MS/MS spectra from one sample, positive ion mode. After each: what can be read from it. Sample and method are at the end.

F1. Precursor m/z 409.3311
81.070 30 C6H9+
83.086 24 C6H11+
93.070 18 C7H9+
95.086 60 C7H11+
97.065 17 C6H9O+
97.102 16 C7H13+
107.086 40 C8H11+
109.065 17 C7H9O+
109.101 75 C8H13+
111.081 17 C7H11O+
119.086 27 C9H11+
121.101 59
123.081 100
123.117 45 C9H15+
125.096 15 C8H13O+
133.101 33
135.117 26
137.096 25
137.133 19 C10H17+
147.117 16 C11H15+
149.133 23 C11H17+
373.312 17 C25H41O2+
What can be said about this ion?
Composition C25H45O4+; not identified further. Retention time: 654 s.

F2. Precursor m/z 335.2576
81.071 34 C6H9+
83.086 20 C6H11+
93.070 17 C7H9+
95.086 61 C7H11+
107.086 41 C8H11+
109.065 21 C7H9O+
109.101 74 C8H13+
111.081 15 C7H11O+
119.086 43 C9H11+
121.101 49
123.081 100
123.117 40 C9H15+
133.101 29
135.117 29
137.096 22
139.075 20 C8H11O2+
147.117 20 C11H15+
149.133 21 C11H17+
159.117 18 C12H15+
163.112 16 C11H15O+
303.232 47 C20H31O2+
335.258 38 precursor
Annotation?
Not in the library, but it fragments like FA 18:3 methyl ester offset by +42.0106 = +C2H2O. So [M+H]+ of C21H34O3. Likely change: an acetyl group added. The formula is firmer than the structure. Retention time: 656 s.

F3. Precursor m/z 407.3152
81.070 40 C6H9+
83.086 23
93.070 21 C7H9+
95.086 70 C7H11+
97.065 23 C6H9O+
107.086 44 C8H11+
109.065 25 C7H9O+
109.101 78 C8H13+
111.081 20 C7H11O+
119.086 38 C9H11+
121.101 58
123.081 100
123.117 44
125.096 22 C8H13O+
133.102 34
135.117 37
137.096 28
147.116 19 C11H15+
149.023 27
149.133 25 C11H17+
151.112 19 C10H15O+
159.117 20 C12H15+
Annotation?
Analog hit: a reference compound | COC(=O)CCC(C)C1CCC2C3CCC4C=CCCC4(C)C3CC(O)C12C | [M+H]+ | delta +18.0106 | +H2O. That gives C25H43O4+. The formula is firmer than the structure. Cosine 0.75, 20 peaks. Retention time: 656 s.

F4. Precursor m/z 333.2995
81.071 28 C6H9+
85.102 36 C6H13+
89.060 100
93.070 26 C7H9+
95.086 59 C7H11+
107.086 41 C8H11+
109.065 25 C7H9O+
109.102 79 C8H13+
111.081 21 C7H11O+
119.086 42 C9H11+
121.101 62
123.081 89
123.117 39 C9H15+
133.101 38
135.117 32
137.096 22
145.101 23
147.117 28 C11H15+
151.097 58 C6H15O4+
151.112 24 C10H15O+
159.117 25
161.133 24 C12H17+
Identity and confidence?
Ion C19H41O4+, likely [M+H]+ of C19H40O4; structure open. Class: Organooxygen compounds. Retention time: 657 s.
Chance of each structure for C19H40O4 [M+H]+: 41% 2-[2-(2-tridecoxyethoxy)ethoxy]ethanol, CCCCCCCCCCCCCOCCOCCOCCO | 59% none of these

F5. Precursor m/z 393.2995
81.070 19 C6H9+
83.086 16 C6H11+
95.086 47 C7H11+
97.065 15 C6H9O+
107.086 25 C8H11+
109.065 22 C7H9O+
109.102 59 C8H13+
111.081 15 C7H11O+
119.086 27 C9H11+
121.101 43
123.081 100
123.117 33 C9H15+
133.101 22
135.117 21
137.096 31
139.075 14 C8H11O2+
147.117 14 C11H15+
149.133 18 C11H17+
159.117 18 C12H15+
161.133 16 C12H17+
163.112 15 C11H15O+
333.280 14 C22H37O2+
What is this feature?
Composition C24H41O4+; not identified further. Retention time: 658 s.

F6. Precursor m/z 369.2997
81.070 41 C6H9+
83.086 26 C6H11+
93.070 25 C7H9+
95.086 75 C7H11+
97.101 27 C7H13+
107.086 52 C8H11+
109.102 100 C8H13+
111.081 37 C7H11O+
111.117 20 C8H15+
119.086 34 C9H11+
121.101 61
123.081 70
123.117 51 C9H15+
125.096 29 C8H13O+
133.101 25
135.117 40
137.096 36
139.112 24 C9H15O+
149.132 27 C11H17+
163.148 29 C12H19+
193.158 22
319.263 69
Which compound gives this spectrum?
Ion C22H41O4+, likely [M+H]+ of C22H40O4; structure open. Retention time: 659 s.

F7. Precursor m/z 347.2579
81.070 24 C6H9+
83.086 18 C6H11+
95.086 40 C7H11+
107.086 39 C8H11+
109.065 22 C7H9O+
109.101 59 C8H13+
111.081 17 C7H11O+
119.086 42 C9H11+
121.101 41
123.044 20
123.081 100
123.117 31 C9H15+
125.096 17 C8H13O+
133.101 24
135.117 33
137.096 20
147.117 19 C11H15+
149.133 22 C11H17+
159.117 18 C12H15+
163.112 18 C11H15O+
173.133 18
347.258 37 precursor
What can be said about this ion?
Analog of FA 18:4; mass difference +70.0419, +C4H6O. Ion C22H35O3+, neutral C22H34O3. The scaffold is a hypothesis. Retention time: 659 s.

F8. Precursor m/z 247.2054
81.070 9 C6H9+
93.070 8 C7H9+
95.086 22 C7H11+
107.086 21 C8H11+
109.065 86 C7H9O+
109.102 18 C8H13+
119.086 21 C9H11+
121.101 19
123.080 9
123.117 37 C9H15+
124.087 61
133.101 14
135.117 10
137.096 7
151.112 17 C10H15O+
159.117 10 C12H15+
173.133 12 C13H17+
177.164 10 C13H21+
187.148 11 C14H19+
189.164 30 C14H21+
229.195 32 C17H25+
247.206 100 precursor
Best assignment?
Composition C17H27O+; not identified further. Retention time: 660 s.

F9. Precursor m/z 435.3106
81.070 7 C6H9+
93.070 7 C7H9+
95.086 14 C7H11+
107.086 13 C8H11+
109.065 7 C7H9O+
109.102 20 C8H13+
111.081 7 C7H11O+
119.086 10 C9H11+
121.101 21
123.081 100
123.117 11 C9H15+
125.096 6 C8H13O+
133.101 7
135.117 9
137.096 8
141.091 15 C8H13O2+
147.117 5 C11H15+
149.133 6 C11H17+
151.112 5 C10H15O+
159.117 6 C12H15+
163.112 8 C11H15O+
181.122 10 C11H17O2+
What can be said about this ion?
Tentative composition C26H43O5+. Retention time: 660 s.

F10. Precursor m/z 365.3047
81.071 38 C6H9+
83.086 23 C6H11+
85.065 18 C5H9O+
95.086 72 C7H11+
97.102 17 C7H13+
107.086 37 C8H11+
109.065 21
109.102 87 C8H13+
119.086 27 C9H11+
121.101 49
123.081 100
123.117 47 C9H15+
125.096 17
133.101 41
135.117 35
137.096 24
147.117 17 C11H15+
149.132 23 C11H17+
151.112 18 C10H15O+
291.233 30
333.243 26
347.294 16 C23H39O2+
What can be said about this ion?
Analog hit: FA 20:3 | [M+H]+ | delta +58.0419 | +C3H6O. Formula C23H40O3, [M+H]+. The scaffold is a hypothesis. Retention time: 661 s.

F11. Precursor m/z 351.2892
81.071 30 C6H9+
83.086 23 C6H11+
89.060 24
93.070 28 C7H9+
95.086 60 C7H11+
107.086 42 C8H11+
109.065 24 C7H9O+
109.102 67 C8H13+
119.086 29 C9H11+
121.102 56
123.081 100
123.117 29 C9H15+
133.101 33
135.117 28
137.097 20
139.112 23 C9H15O+
147.117 18 C11H15+
149.133 22 C11H17+
151.097 26
177.164 19 C13H21+
277.217 16
333.279 16 C22H37O2+
What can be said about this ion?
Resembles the [M+H]+ spectrum of FA 20:2 (m/z 309.2788); the precursor differs by +C2H2O. Ion C22H39O3+, neutral C22H38O3. The scaffold is a hypothesis. Retention time: 664 s.

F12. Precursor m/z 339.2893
81.071 29 C6H9+
83.086 14 C6H11+
85.065 22 C5H9O+
93.070 9 C7H9+
95.086 52 C7H11+
97.102 13 C7H13+
107.086 23 C8H11+
109.102 100 C8H13+
119.086 10 C9H11+
121.101 24
123.081 20
123.117 33 C9H15+
125.097 9 C8H13O+
133.102 9
135.117 14
137.097 9
137.132 14 C10H17+
147.117 9 C11H15+
149.133 22 C11H17+
151.148 22 C11H19+
163.149 9 C12H19+
205.195 9 C15H25+
What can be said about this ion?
Composition C21H39O3+; not identified further. Retention time: 667 s.

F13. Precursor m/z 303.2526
75.045 3
81.071 4
85.102 6 C6H13+
93.071 3
95.086 5 C7H11+
103.039 53 C4H7O3+
107.086 3
109.102 4
117.055 100 C5H9O3+
119.086 4
121.102 4
123.081 6
133.102 4
135.065 23
135.117 3
137.096 3
149.096 3
149.133 3
159.117 5 C12H15+
161.133 3
187.149 3
285.222 4
Annotation?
Ion C17H35O4+, likely [M+H]+ of C17H34O4; structure open. Retention time: 668 s.

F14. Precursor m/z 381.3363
81.070 30 C6H9+
83.086 21 C6H11+
85.065 17 C5H9O+
95.086 46 C7H11+
97.102 17 C7H13+
107.086 18 C8H11+
109.102 100 C8H13+
111.081 9 C7H11O+
111.117 8 C8H15+
119.086 11 C9H11+
121.101 27
123.081 25
123.117 80 C9H15+
125.096 11 C8H13O+
135.116 13
137.096 8
137.133 16 C10H17+
139.112 8 C9H15O+
149.133 12 C11H17+
151.148 26 C11H19+
163.149 10 C12H19+
177.164 8 C13H21+
What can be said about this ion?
Level 3: related to FA 18:2;O, with +C6H12 (+84.0939 Da). Likely C24H44O3, observed as [M+H]+. The formula is firmer than the structure. Retention time: 670 s.

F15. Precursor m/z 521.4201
81.071 100 C6H9+
85.065 43
93.070 57 C7H9+
95.086 77 C7H11+
107.086 49 C8H11+
109.065 38
109.101 61 C8H13+
119.086 32 C9H11+
121.101 65
123.117 51 C9H15+
127.076 41
133.101 30
135.117 48
137.133 30
147.117 38 C11H15+
149.133 26 C11H17+
159.117 28 C12H15+
163.148 47
173.133 26 C13H17+
175.148 24 C13H19+
177.164 25
189.164 24 C14H21+
Identity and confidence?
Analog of Protopanaxatriol (CC(C)=CCCC(C)(O)C1CCC2(C)C1C(O)CC1C3(C)CCC(O)C(C)(C)C3C(O)CC12C); mass difference +44.0262, +C2H4O. That gives C32H56O5 ([M+H]+). The scaffold is a hypothesis. Retention time: 716 s.

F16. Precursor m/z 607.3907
251.047 6 C12H12O4P+
327.078 72 C18H16O4P+
397.156 47 C23H26O4P+
467.234 49 C28H36O4P+
537.313 100 C33H46O4P+
607.391 10 precursor
Annotation?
Ion C38H56O4P+, likely [M+H]+ of C38H55O4P; structure open. Class: Organic phosphoric acids and derivatives. Retention time: 730 s.
Chance of each structure for C38H55O4P [M+H]+: 11% CCC(C)(C)c1ccc(OP(=O)(Oc2ccccc2)Oc2ccc(C(C)(C)CC)cc2C(C)(C)CC)c(C(C)(C)CC)c1 (in silico) | 5% CCC(C)(C)c1ccc(OP(=O)(Oc2ccc(C(C)(C)CC)cc2)Oc2ccc(C(C)(C)CC)cc2C(C)(C)CC)cc1 (in silico) | 84% none of these

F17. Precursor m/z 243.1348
95.086 4 C7H11+
97.065 3
99.045 3
109.065 3
112.112 9
119.086 5
120.056 9 C6H6N3+
121.064 3
121.102 4
123.081 4
127.050 3
130.087 8
133.101 3
134.072 4
137.096 3
161.082 86 C8H9N4+
172.134 3
179.093 41
183.150 6
202.109 100 C10H12N5+
220.119 87
243.135 25 precursor
Best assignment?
Composition C12H15N6+; not identified further. This ion alone may not settle the call. Retention time: 740 s.

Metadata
Source given for the study: environmental samples
MS platform: Q Exactive
Run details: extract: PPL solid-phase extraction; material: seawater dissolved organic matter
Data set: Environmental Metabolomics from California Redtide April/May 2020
